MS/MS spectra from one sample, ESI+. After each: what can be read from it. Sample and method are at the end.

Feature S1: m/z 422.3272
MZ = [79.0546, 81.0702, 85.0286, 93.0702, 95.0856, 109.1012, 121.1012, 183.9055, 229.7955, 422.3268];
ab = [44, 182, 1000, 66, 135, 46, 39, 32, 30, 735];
ion = ["C6H7+", "C6H9+", "C4H5O2+", "C7H9+", "C7H11+", "C8H13+", "", "", "", "precursor"]
ID: The ion is C25H44NO4+. Likely class: Fatty Acyls. Confidence 1.00. Eluted at 5.2 min.

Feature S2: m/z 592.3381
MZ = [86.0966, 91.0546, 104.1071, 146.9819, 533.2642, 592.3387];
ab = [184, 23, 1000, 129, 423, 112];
ion = ["C5H12N+", "", "C5H14NO+", "C2H5NaO4P+", "C27H43NaO7P+ loss of C3H9N", "precursor"]
ID: [M+Na]+ of LPC 22:5, C30H52NO7P. Confidence 0.92. Eluted at 5.2 min.

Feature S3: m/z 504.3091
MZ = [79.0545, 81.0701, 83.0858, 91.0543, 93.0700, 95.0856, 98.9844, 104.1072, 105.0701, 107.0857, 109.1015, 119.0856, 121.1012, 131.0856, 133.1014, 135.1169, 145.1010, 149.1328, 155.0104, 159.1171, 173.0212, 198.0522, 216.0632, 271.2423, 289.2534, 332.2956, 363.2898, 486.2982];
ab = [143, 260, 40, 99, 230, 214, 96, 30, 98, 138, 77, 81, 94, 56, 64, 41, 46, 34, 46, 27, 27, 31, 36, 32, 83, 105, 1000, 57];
ion = ["C6H7+", "C6H9+", "", "C7H7+", "C7H9+", "C7H11+", "H4O4P+", "", "C8H9+", "C8H11+", "C8H13+", "C9H11+", "C9H13+", "C10H11+", "C10H13+", "C10H15+", "C11H13+", "", "C3H8O5P+", "", "", "", "", "", "C20H33O+", "C22H38NO+ loss of C3H9O6P", "C23H39O3+ loss of C2H8NO4P", "C25H45NO6P+ loss of H2O"]
ID: Lipid: LPE 20:3 (C25H46NO7P, [M+H]+). Eluted at 5.2 min.

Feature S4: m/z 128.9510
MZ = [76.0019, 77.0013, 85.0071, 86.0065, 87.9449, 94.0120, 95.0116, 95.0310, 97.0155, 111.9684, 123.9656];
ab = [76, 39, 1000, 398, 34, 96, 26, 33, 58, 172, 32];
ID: Unassigned. Eluted at 5.8 min.

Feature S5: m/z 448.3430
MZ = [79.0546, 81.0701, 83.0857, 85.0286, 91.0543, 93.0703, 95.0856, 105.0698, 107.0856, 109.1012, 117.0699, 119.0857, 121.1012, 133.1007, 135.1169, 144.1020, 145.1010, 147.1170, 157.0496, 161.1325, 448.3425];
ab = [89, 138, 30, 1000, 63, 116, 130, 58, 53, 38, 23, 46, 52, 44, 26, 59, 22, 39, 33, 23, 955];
ion = ["C6H7+", "C6H9+", "C6H11+", "C4H5O2+", "C7H7+", "C7H9+", "C7H11+", "C8H9+", "C8H11+", "C8H13+", "C9H9+", "C9H11+", "C9H13+", "C10H13+", "C10H15+", "C7H14NO2+", "C11H13+", "C11H15+", "C7H9O4+", "C12H17+", "precursor"]
ID: C27H45NO4, [M+H]+: CAR 20:4 or an isomer (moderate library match). Compound class: acylcarnitine. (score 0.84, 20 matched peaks). Eluted at 5.8 min.

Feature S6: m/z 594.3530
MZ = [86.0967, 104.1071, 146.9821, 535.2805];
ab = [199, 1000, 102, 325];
ion = ["C5H12N+", "C5H14NO+", "C2H5NaO4P+", "C27H45NaO7P+ loss of C3H9N"]
ID: C30H54NNaO7P+; most likely C30H54NO7P as [M+Na]+. No structure assigned. Likely class: Glycerophospholipids. Confidence 0.98. Eluted at 5.8 min.

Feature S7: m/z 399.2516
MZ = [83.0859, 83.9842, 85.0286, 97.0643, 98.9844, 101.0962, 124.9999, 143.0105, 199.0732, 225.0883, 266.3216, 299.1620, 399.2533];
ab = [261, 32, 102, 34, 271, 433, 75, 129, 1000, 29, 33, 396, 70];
ion = ["C6H11+", "", "", "", "H4O4P+", "C6H13O+", "C2H6O4P+", "C2H8O5P+", "C6H16O5P+", "C8H18O5P+ loss of C10H22O2", "", "C12H28O6P+ loss of C6H12O", "precursor"]
ID: Tentative: Tri(butoxyethyl)phosphate (C18H39O7P, [M+H]+), C(CC)COCCOP(=O)(OCCOCCCC)OCCOCCCC, or a close isomer. Belongs to Organic acids and derivatives > Organic phosphoric acids and derivatives. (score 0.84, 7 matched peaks). Eluted at 5.9 min.

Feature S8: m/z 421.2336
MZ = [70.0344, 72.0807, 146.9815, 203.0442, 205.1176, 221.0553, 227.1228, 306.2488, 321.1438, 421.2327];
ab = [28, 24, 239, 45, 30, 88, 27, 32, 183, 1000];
ion = ["", "", "C2H5NaO4P+", "C6H13NaO4P+", "", "C6H15NaO5P+", "", "", "C12H27NaO6P+ loss of C6H12O", "precursor"]
ID: C18H39NaO7P+; most likely C18H39O7P as [M+Na]+. No structure assigned. Likely class: Organic phosphoric acids and derivatives. Confidence 0.98. Eluted at 5.9 min.

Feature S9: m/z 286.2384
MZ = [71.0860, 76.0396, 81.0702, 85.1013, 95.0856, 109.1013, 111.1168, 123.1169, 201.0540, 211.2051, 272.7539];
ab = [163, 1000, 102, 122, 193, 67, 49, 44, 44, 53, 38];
ion = ["C5H11+", "C2H6NO2+", "C6H9+", "C6H13+", "C7H11+ loss of C9H21NO3", "C8H13+ loss of C8H19NO3", "C8H15+ loss of C8H17NO3", "C9H15+ loss of C7H17NO3", "", "", ""]
ID: Formula C16H31NO3, ion [M+H]+. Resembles Gly-C14:0 (CCCCCCCCCCCCCC(=O)NCC(=O)O) but not peak for peak; possibly an isomer. Branching and double-bond position are not determined by this spectrum. (Carboxylic acids and derivatives). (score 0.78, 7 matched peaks). Eluted at 5.9 min.

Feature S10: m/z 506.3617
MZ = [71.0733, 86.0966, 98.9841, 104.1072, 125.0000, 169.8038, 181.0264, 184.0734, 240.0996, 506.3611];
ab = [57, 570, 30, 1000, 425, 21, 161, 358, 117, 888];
ion = ["", "C5H12N+", "", "C5H14NO+", "C2H6O4P+", "", "C5H10O5P+", "C5H15NO4P+", "C8H19NO5P+", "precursor"]
ID: [M+H]+ of LPC O-18:2, C26H52NO6P. Confidence 0.93. Eluted at 6.0 min.

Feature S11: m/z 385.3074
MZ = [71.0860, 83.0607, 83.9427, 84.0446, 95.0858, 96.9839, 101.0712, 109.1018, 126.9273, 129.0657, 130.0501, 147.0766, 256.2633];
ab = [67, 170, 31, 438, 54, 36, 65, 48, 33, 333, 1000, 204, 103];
ion = ["", "C4H7N2+", "", "C4H6NO+", "C7H11+", "", "C4H9N2O+", "C8H13+", "", "C5H9N2O2+", "C5H8NO3+", "C5H11N2O3+", "C16H34NO+ loss of C5H7NO3"]
ID: Putatively Gln-C16:0 (C21H40N2O4, [M+H]+): CCCCCCCCCCCCCCCC(=O)NC(CCC(N)=O)C(=O)O Chain, branch and double-bond positions are not determined. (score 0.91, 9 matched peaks). Eluted at 6.2 min.

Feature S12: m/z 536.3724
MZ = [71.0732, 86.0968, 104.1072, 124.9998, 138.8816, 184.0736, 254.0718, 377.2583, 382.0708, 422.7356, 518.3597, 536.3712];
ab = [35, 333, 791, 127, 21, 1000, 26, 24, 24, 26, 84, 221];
ion = ["", "C5H12N+", "C5H14NO+", "C2H6O4P+", "", "C5H15NO4P+", "", "", "", "", "C27H53NO6P+ loss of H2O", "precursor"]
ID: lysophosphatidylcholine; LPC 19:1; C27H54NO7P; [M+H]+. Eluted at 6.2 min.

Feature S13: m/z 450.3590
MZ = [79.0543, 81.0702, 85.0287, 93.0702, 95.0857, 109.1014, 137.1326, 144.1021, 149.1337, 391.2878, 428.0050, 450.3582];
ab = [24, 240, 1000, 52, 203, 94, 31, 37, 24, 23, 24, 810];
ion = ["", "C6H9+", "C4H5O2+", "C7H9+", "C7H11+", "C8H13+", "", "", "", "", "", "precursor"]
ID: The ion is C27H48NO4+. Likely class: Fatty Acyls. Confidence 1.00. Eluted at 6.3 min.

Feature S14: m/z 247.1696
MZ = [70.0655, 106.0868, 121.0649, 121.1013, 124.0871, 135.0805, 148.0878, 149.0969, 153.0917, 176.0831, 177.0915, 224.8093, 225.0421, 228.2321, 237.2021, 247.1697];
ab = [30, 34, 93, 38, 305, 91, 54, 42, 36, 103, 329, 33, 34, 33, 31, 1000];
ion = ["", "", "C8H9O+ loss of C8H14O", "C9H13+ loss of C7H10O2", "", "C9H11O+ loss of C7H12O", "C10H12O+•", "C10H13O+ loss of C6H10O", "C9H13O2+ loss of C7H10", "C11H12O2+•", "C11H13O2+ loss of C5H10", "", "", "", "", "precursor"]
ID: The ion is C16H23O2+. Confidence 0.96. Eluted at 6.3 min.

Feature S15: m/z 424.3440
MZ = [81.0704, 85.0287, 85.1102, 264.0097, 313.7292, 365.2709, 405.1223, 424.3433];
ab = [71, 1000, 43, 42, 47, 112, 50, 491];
ion = ["C6H9+", "C4H5O2+", "", "", "", "", "", "precursor"]
ID: The ion is C25H46NO4+. Likely class: Fatty Acyls. Confidence 1.00. Eluted at 6.4 min.

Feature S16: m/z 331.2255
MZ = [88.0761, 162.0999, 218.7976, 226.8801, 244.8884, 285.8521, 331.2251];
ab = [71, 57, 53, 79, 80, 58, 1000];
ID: Not annotated. Eluted at 6.6 min.

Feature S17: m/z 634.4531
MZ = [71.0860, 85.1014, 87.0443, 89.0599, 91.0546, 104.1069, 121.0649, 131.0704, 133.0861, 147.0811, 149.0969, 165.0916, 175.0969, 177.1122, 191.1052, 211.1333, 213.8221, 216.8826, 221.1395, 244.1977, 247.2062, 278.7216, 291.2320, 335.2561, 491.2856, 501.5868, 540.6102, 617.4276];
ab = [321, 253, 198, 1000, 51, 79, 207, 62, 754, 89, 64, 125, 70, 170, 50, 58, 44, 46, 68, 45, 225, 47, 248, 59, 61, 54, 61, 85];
ion = ["C5H11+", "C6H13+", "C4H7O2+", "C4H9O2+", "C7H7+", "", "C8H9O+", "C6H11O3+", "C6H13O3+", "C10H11O+", "C10H13O+", "C10H13O2+", "C8H15O4+", "C8H17O4+", "", "C12H19O3+", "", "", "C10H21O5+", "", "C17H27O+", "", "C19H31O2+", "", "C24H43O10+ loss of C9H21N", "", "", "C33H61O10+ loss of NH3"]
ID: The ion is C33H64NO10+. Confidence 1.00. Eluted at 6.6 min.

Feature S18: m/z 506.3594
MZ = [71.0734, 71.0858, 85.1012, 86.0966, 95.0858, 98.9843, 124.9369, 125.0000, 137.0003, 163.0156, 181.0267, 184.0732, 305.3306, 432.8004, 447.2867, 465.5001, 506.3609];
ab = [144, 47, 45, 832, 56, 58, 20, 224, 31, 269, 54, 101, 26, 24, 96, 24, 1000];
ion = ["", "C5H11+", "C6H13+", "C5H12N+", "C7H11+", "H4O4P+", "", "C2H6O4P+", "", "C5H8O4P+", "C5H10O5P+", "C5H15NO4P+", "", "", "C23H44O6P+ loss of C3H9N", "", "precursor"]
ID: The ion is C26H53NO6P+. Likely class: Glycerophospholipids. Confidence 1.00. Eluted at 6.6 min.

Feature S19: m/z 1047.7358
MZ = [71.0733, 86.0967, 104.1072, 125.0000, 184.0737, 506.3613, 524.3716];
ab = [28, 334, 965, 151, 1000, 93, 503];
ion = ["", "C5H12N+", "C5H14NO+", "C2H6O4P+", "C5H15NO4P+", "C26H53NO6P+", ""]
ID: The ion is C52H109N2O14P2+. Likely class: Glycerophospholipids. Confidence 0.99. Eluted at 6.7 min.

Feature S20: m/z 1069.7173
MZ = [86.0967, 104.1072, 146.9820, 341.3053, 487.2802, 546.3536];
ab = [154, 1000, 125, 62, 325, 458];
ion = ["C5H12N+", "C5H14NO+", "C2H5NaO4P+", "", "", ""]
ID: The ion is C52H108N2NaO14P2+. Likely class: Glycerophospholipids. Confidence 0.99. Eluted at 6.7 min.

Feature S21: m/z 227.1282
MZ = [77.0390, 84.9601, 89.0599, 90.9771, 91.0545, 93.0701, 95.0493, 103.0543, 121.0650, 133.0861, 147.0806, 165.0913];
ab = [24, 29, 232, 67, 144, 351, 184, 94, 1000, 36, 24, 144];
ion = ["", "", "C4H9O2+ loss of C8H10O2", "", "C7H7+ loss of C5H12O4", "C7H9+ loss of C5H10O4", "C6H7O+ loss of C6H12O3", "C8H7+ loss of C4H12O4", "C8H9O+ loss of C4H10O3", "", "", "C10H13O2+ loss of C2H6O2"]
ID: The ion is C12H19O4+. Likely class: Phenol ethers. Confidence 1.00. Eluted at 6.7 min.

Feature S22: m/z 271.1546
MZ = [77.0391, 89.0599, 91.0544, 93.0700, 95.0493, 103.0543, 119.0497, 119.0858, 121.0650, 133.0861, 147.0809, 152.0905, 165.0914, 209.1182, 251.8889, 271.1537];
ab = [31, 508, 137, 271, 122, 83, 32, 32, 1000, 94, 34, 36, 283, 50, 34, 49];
ion = ["", "C4H9O2+ loss of C10H14O3", "C7H7+ loss of C7H16O5", "C7H9+ loss of C7H14O5", "C6H7O+ loss of C8H16O4", "C8H7+ loss of C6H16O5", "", "", "C8H9O+ loss of C6H14O4", "C6H13O3+ loss of C8H10O2", "", "", "C10H13O2+ loss of C4H10O3", "C12H17O3+ loss of C2H6O2", "", "precursor"]
ID: The ion is C14H23O5+. Likely class: Phenol ethers. Confidence 1.00. Eluted at 6.7 min.

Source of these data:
The study covers: Homo sapiens, Solanum lycopersicum
Mass spectrometer: Q Exactive
Sample: method: C18-RTshift chromatography, positive mode, Q Exactive; extract: 70/30 methanol/water, SPE; material: human serum (NIST SRM 1950); group: mixture percent fecal 1_fecal 2_tomato_serum: 0_0_0_100
Project: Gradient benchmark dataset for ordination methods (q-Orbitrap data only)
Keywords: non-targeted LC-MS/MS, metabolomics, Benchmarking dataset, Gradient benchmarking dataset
